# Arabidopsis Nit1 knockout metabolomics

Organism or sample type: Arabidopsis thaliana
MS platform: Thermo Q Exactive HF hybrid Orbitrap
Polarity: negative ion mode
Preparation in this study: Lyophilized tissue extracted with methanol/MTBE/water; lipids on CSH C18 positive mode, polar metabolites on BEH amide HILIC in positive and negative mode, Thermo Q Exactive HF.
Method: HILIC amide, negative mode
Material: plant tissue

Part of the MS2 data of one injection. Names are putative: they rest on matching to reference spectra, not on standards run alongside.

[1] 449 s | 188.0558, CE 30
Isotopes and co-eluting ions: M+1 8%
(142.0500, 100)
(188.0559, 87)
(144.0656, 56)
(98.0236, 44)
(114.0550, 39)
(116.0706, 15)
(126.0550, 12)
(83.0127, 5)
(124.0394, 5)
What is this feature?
Composition C7H10NO5-; not identified further. Estimated probability 0.99.
Assigned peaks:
  m/z 188.0559 C7H10NO5- (precursor)
  m/z 144.0656 C6H10NO3- loss of CO2
  m/z 142.0500 C6H8NO3- loss of CH2O2
  m/z 126.0550 C6H8NO2- loss of CH2O3
  m/z 124.0394 C6H6NO2- loss of CH2O2 + H2O
  m/z 116.0706 C5H10NO2- loss of C2O3
  m/z 114.0550 C5H8NO2- loss of C2H2O3
  m/z 98.0236 C4H4NO2- loss of C3H6O3
  m/z 83.0127 C4H3O2-

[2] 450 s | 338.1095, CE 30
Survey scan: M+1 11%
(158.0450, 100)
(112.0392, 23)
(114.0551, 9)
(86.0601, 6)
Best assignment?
Best formula C12H21NO10 as [M-H]-; not identified further.
Assigned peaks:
  m/z 158.0450 C6H8NO4-
  m/z 114.0551 C5H8NO2-
  m/z 112.0392 C5H6NO2-
  m/z 86.0601 C4H8NO-

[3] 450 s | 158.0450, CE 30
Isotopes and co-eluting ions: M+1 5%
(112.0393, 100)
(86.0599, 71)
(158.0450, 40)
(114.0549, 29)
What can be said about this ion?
Composition C6H8NO4-; not identified further. Estimated probability 1.00.
Assigned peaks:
  m/z 158.0450 C6H8NO4- (precursor)
  m/z 114.0549 C5H8NO2- loss of CO2
  m/z 112.0393 C5H6NO2- loss of CH2O2
  m/z 86.0599 C4H8NO- loss of C2O3

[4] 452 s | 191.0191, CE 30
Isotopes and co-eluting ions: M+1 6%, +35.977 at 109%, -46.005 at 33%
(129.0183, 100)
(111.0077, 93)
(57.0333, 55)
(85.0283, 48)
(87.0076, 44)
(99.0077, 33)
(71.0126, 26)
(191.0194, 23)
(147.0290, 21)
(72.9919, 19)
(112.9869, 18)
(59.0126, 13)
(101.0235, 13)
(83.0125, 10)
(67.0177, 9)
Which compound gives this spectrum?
Composition C6H7O7-; not identified further. Estimated probability 0.96.
Assigned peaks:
  m/z 191.0194 C6H7O7- (precursor)
  m/z 147.0290 C5H7O5- loss of CO2
  m/z 129.0183 C5H5O4- loss of CH2O3
  m/z 112.9869 C4HO4- loss of C2H6O3
  m/z 111.0077 C5H3O3- loss of CH4O4
  m/z 101.0235 C4H5O3- loss of C2H2O4
  m/z 99.0077 C4H3O3- loss of C2H4O4
  m/z 87.0076 C3H3O3-
  m/z 85.0283 C4H5O2-
  m/z 83.0125 C4H3O2-
  m/z 72.9919 C2HO3-
  m/z 71.0126 C3H3O2-
  m/z 67.0177 C4H3O-
  m/z 59.0126 C2H3O2-
  m/z 57.0333 C3H5O-

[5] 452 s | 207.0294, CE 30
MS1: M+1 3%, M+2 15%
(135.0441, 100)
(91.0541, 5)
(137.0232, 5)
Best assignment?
Likely formula C10H8O5 ([M-H]-, ion C10H7O5-). Estimated probability 0.98.
Assigned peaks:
  m/z 137.0232 C7H5O3- loss of C3H2O2
  m/z 135.0441 C8H7O2- loss of C2O3
  m/z 91.0541 C7H7-

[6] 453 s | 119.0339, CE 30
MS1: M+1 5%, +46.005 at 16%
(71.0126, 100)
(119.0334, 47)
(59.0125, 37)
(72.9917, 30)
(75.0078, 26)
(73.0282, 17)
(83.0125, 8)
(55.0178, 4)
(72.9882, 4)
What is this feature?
Composition C4H7O4-; not identified further. Estimated probability 0.92.
Assigned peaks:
  m/z 119.0334 C4H7O4- (precursor)
  m/z 83.0125 C4H3O2- loss of 2 H2O
  m/z 75.0078 C2H3O3- loss of C2H4O
  m/z 73.0282 C3H5O2- loss of CH2O2
  m/z 72.9917 C2HO3- loss of C2H6O
  m/z 71.0126 C3H3O2- loss of CH4O2
  m/z 59.0125 C2H3O2- loss of C2H4O2
  m/z 55.0178 C3H3O- loss of CH2O2 + H2O

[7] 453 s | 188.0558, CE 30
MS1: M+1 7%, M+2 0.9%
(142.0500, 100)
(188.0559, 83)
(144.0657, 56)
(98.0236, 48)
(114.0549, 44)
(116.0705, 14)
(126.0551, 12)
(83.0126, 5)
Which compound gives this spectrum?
Composition C7H10NO5-; not identified further. Estimated probability 0.99.
Assigned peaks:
  m/z 188.0559 C7H10NO5- (precursor)
  m/z 144.0657 C6H10NO3- loss of CO2
  m/z 142.0500 C6H8NO3- loss of CH2O2
  m/z 126.0551 C6H8NO2- loss of CH2O3
  m/z 116.0705 C5H10NO2- loss of C2O3
  m/z 114.0549 C5H8NO2- loss of C2H2O3
  m/z 98.0236 C4H4NO2- loss of C3H6O3
  m/z 83.0126 C4H3O2-

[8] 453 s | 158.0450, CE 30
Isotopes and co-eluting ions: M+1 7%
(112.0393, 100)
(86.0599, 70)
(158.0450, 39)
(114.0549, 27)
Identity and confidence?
Composition C6H8NO4-; not identified further. Estimated probability 1.00.
Assigned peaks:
  m/z 158.0450 C6H8NO4- (precursor)
  m/z 114.0549 C5H8NO2- loss of CO2
  m/z 112.0393 C5H6NO2- loss of CH2O2
  m/z 86.0599 C4H8NO- loss of C2O3

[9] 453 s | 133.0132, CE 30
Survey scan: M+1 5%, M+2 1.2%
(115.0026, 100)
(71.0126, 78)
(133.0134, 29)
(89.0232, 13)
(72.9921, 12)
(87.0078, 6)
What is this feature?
Putatively Malic acid (C4H6O5, [M-H]-): O=C(O)C(O)CC(=O)O.
Assigned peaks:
  m/z 133.0134 C4H5O5- (precursor)
  m/z 115.0026 C4H3O4- loss of H2O
  m/z 89.0232 C3H5O3- loss of CO2
  m/z 87.0078 C3H3O3- loss of CH2O2
  m/z 72.9921 C2HO3- loss of C2H4O2
  m/z 71.0126 C3H3O2- loss of CH2O3

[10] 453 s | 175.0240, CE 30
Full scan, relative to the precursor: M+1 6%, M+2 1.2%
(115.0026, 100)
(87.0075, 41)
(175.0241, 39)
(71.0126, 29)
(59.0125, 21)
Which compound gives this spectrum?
Ascorbic acid, C6H8O6, [M-H]-, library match (level 2). SMILES O=C1OC(C(O)CO)C(O)=C1O Could also be OCC(O)c1oc(O)c(O)c1O.
Assigned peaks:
  m/z 175.0241 C6H7O6- (precursor)
  m/z 115.0026 C4H3O4- loss of C2H4O2
  m/z 87.0075 C3H3O3- loss of C3H4O3
  m/z 71.0126 C3H3O2-
  m/z 59.0125 C2H3O2-

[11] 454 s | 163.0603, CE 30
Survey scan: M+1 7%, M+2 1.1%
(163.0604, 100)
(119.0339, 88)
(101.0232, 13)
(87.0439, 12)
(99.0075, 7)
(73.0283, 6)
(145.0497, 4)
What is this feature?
Ion formula probably C6H11O5-. Estimated probability 0.83.
Assigned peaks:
  m/z 163.0604 C6H11O5- (precursor)
  m/z 145.0497 C6H9O4- loss of H2O
  m/z 119.0339 C4H7O4- loss of C2H4O
  m/z 101.0232 C4H5O3- loss of C2H6O2
  m/z 99.0075 C4H3O3- loss of C2H8O2
  m/z 87.0439 C4H7O2- loss of C2H4O3
  m/z 73.0283 C3H5O2- loss of C3H6O3

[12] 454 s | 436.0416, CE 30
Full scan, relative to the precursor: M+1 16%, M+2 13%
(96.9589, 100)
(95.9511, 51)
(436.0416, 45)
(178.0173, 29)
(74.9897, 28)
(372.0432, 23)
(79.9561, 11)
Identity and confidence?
[M-H]-, C12H23NO10S3, CS(=O)CCCCC(=NOS(=O)(=O)O)SC1OC(CO)C(O)C(O)C1O, Glucoraphanin [level 2].
Assigned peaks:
  m/z 436.0416 C12H22NO10S3- (precursor)
  m/z 178.0173 C5H8NO4S-
  m/z 96.9589 HO4S- hydrogen sulfate
  m/z 74.9897 C2H3OS-

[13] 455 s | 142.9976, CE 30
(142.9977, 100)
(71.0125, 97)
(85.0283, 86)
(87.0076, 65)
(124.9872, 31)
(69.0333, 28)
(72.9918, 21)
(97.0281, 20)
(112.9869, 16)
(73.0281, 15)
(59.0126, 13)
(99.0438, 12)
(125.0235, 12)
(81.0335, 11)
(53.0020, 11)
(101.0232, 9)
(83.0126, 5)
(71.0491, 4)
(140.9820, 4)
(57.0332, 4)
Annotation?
Composition C5H3O5-; not identified further. Estimated probability 1.00.
Assigned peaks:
  m/z 142.9977 C5H3O5- (precursor)
  m/z 112.9869 C4HO4- loss of CH2O
  m/z 87.0076 C3H3O3- loss of C2O2
  m/z 72.9918 C2HO3- loss of C3H2O2
  m/z 71.0125 C3H3O2- loss of C2O3
  m/z 59.0126 C2H3O2- loss of C3O3
  m/z 53.0020 C3HO- loss of C2H2O4

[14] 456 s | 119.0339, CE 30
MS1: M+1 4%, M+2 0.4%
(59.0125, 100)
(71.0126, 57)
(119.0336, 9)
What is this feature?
Composition C4H7O4-; not identified further. Estimated probability 0.92.
Assigned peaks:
  m/z 119.0336 C4H7O4- (precursor)
  m/z 71.0126 C3H3O2- loss of CH4O2
  m/z 59.0125 C2H3O2- loss of C2H4O2

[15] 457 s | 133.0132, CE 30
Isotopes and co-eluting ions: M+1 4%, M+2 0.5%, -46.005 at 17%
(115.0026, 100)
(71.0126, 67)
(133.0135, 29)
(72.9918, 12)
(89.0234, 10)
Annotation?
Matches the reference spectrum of Malic acid. Formula C4H6O5, ion [M-H]-, structure O=C(O)CC(O)C(=O)O.
Assigned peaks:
  m/z 133.0135 C4H5O5- (precursor)
  m/z 115.0026 C4H3O4- loss of H2O
  m/z 89.0234 C3H5O3- loss of CO2
  m/z 72.9918 C2HO3- loss of C2H4O2
  m/z 71.0126 C3H3O2- loss of CH2O3

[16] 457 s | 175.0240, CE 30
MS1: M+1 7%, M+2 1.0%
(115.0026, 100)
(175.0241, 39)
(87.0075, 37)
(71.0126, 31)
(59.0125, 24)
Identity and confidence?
Level 2: Ascorbic acid | C6H8O6 | [M-H]- | O=C1OC(C(O)CO)C(O)=C1O Could also be OCC(O)c1oc(O)c(O)c1O.
Assigned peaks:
  m/z 175.0241 C6H7O6- (precursor)
  m/z 115.0026 C4H3O4- loss of C2H4O2
  m/z 87.0075 C3H3O3- loss of C3H4O3
  m/z 71.0126 C3H3O2-
  m/z 59.0125 C2H3O2-

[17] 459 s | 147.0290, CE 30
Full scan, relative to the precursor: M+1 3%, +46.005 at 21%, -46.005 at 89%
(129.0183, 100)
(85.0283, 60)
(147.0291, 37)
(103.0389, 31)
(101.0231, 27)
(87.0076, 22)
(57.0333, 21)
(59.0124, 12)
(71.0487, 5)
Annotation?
Composition C5H7O5-; not identified further. Estimated probability 0.92.
Assigned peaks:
  m/z 147.0291 C5H7O5- (precursor)
  m/z 129.0183 C5H5O4- loss of H2O
  m/z 103.0389 C4H7O3- loss of CO2
  m/z 101.0231 C4H5O3- loss of CH2O2
  m/z 87.0076 C3H3O3- loss of C2H4O2
  m/z 85.0283 C4H5O2- loss of CH2O3
  m/z 59.0124 C2H3O2- loss of C3H4O3
  m/z 57.0333 C3H5O- loss of C2H2O4

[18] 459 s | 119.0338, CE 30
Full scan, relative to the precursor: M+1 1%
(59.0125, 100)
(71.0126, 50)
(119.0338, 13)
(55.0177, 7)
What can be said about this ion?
Composition C4H7O4-; not identified further. Estimated probability 0.92.
Assigned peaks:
  m/z 119.0338 C4H7O4- (precursor)
  m/z 71.0126 C3H3O2- loss of CH4O2
  m/z 59.0125 C2H3O2- loss of C2H4O2
  m/z 55.0177 C3H3O- loss of CH2O2 + H2O

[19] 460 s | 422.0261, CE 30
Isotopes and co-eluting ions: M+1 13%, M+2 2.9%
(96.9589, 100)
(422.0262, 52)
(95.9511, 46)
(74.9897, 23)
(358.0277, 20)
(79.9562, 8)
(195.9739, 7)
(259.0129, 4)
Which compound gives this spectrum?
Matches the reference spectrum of Glucoiberin. Formula C11H21NO10S3, ion [M-H]-, structure CS(=O)CCCC(=NOS(=O)(=O)O)SC1OC(CO)C(O)C(O)C1O.
Assigned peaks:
  m/z 422.0262 C11H20NO10S3- (precursor)
  m/z 195.9739 C4H6NO4S2-
  m/z 96.9589 HO4S- hydrogen sulfate
  m/z 74.9897 C2H3OS-

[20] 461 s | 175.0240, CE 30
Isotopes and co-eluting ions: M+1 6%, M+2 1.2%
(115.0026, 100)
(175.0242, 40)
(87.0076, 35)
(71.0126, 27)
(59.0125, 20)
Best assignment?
Ascorbic acid, C6H8O6, [M-H]-, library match (level 2). SMILES O=C1OC(C(O)CO)C(O)=C1O The spectrum does not separate it from OCC(O)c1oc(O)c(O)c1O.
Assigned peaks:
  m/z 175.0242 C6H7O6- (precursor)
  m/z 115.0026 C4H3O4- loss of C2H4O2
  m/z 87.0076 C3H3O3- loss of C3H4O3
  m/z 71.0126 C3H3O2-
  m/z 59.0125 C2H3O2-
